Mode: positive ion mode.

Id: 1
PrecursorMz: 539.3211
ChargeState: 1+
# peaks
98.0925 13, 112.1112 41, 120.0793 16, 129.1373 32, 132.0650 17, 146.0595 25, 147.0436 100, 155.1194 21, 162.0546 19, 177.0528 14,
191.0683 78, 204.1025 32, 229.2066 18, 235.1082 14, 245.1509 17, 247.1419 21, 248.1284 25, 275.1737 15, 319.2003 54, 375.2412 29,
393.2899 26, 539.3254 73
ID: Likely formula C30H42N4O5 ([M+H]+, ion C30H43N4O5+). Confidence 0.92. Eluted at 233 s.
Structure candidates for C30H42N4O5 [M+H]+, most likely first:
COc1ccc(C=CC(=O)N2CCCCNCCCNC(c3ccc(O)cc3)CC(=O)NCCC2)cc1OC (in silico) 0.13
other 0.87
Peak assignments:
112.1112 = C7H14N+
129.1373 = C7H17N2+
132.0650 = C5H10NO3+
146.0595 = C9H8NO+
147.0436 = C9H7O2+
162.0546 = C9H8NO2+
177.0528 = C8H7N3O2+•
191.0683 = C9H9N3O2+•
204.1025 = C12H14NO2+
235.1082 = C12H15N2O3+
245.1509 = C14H19N3O+•
248.1284 = C14H18NO3+
275.1737 = C16H23N2O2+
319.2003 = C18H27N2O3+
375.2412 = C25H31N2O+ (loss of C5H12N2O4)
393.2899 = C26H37N2O+ (loss of C4H6N2O4)
539.3254 = C30H43N4O5+ precursor

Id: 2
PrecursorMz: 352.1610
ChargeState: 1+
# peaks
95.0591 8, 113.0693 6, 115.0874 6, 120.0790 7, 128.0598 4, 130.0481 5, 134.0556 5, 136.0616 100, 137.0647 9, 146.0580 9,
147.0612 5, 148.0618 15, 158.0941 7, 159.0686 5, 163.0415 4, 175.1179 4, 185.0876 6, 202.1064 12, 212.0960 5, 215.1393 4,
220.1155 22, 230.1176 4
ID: Likely formula C15H21N5O5 ([M+H]+, ion C15H22N5O5+). Confidence 0.96. Eluted at 176 s.
Structure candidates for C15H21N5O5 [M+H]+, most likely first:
N-2-Hydroxycyclopentyladenosine, OCC1OC(n2cnc3c(NC4CCCC4O)ncnc32)C(O)C1O 0.12
other 0.88
Peak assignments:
95.0591 = C5H7N2+
115.0874 = C5H11N2O+
134.0556 = C3H8N3O3+
136.0616 = C5H6N5+
148.0618 = C6H6N5+
175.1179 = C6H15N4O2+ (loss of C9H7NO3)
202.1064 = C9H16NO4+ (loss of C6H6N4O)
215.1393 = C10H19N2O3+ (loss of C5H3N3O2)

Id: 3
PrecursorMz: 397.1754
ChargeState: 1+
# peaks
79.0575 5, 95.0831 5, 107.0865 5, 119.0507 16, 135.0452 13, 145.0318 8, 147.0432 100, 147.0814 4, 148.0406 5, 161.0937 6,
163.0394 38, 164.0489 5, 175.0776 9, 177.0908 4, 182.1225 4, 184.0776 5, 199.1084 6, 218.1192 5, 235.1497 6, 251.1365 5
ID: Likely formula C22H24N2O5 ([M+H]+, ion C22H25N2O5+). Confidence 0.97. Eluted at 244 s.
Structure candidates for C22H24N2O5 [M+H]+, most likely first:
O=C(C=Cc1ccc(O)cc1)NCCCCNC(=O)C=Cc1ccc(O)c(O)c1 0.40
other 0.60
Peak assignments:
147.0432 = C9H7O2+
163.0394 = C9H7O3+
177.0908 = C11H13O2+
199.1084 = C9H15N2O3+ (loss of C13H10O2)

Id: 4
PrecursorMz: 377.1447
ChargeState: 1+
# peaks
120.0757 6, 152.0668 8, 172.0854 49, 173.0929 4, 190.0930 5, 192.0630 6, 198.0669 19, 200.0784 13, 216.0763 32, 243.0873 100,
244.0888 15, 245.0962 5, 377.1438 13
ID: Level 3: C17H20N4O6 | [M+H]+ | Riboflavin or isomer | Cc1cc2nc3c(O)nc(=O)nc-3n(CC(O)C(O)C(O)CO)c2cc1C. Eluted at 191 s.
Peak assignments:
200.0784 = C8H12N2O4+•
216.0763 = C11H10N3O2+ (loss of C6H11NO4)
377.1438 = C17H21N4O6+ precursor

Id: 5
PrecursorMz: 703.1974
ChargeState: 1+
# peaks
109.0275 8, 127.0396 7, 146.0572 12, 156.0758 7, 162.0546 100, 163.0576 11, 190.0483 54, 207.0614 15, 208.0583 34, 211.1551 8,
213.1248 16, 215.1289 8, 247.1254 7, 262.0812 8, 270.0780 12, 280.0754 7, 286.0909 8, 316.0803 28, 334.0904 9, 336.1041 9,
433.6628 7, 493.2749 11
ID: Best formula C30H34ClF3N4O10 as [M+H]+; not identified further. Eluted at 207 s.
Peak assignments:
156.0758 = C6H10N3O2+
162.0546 = C9H8NO2+
208.0583 = C8H9F3NO2+
213.1248 = C7H18FN2O4+

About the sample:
Species: Mus musculus
Acquired on: maXis
Preparation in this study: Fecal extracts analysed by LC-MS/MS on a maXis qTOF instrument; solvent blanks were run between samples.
Run details: time: 24 hours; treatment: antibiotics (ampicillin, vancomycin, neomycin, metronidazole) and bile acid gavage; method: maXis qTOF, LC-MS/MS; material: feces
Study: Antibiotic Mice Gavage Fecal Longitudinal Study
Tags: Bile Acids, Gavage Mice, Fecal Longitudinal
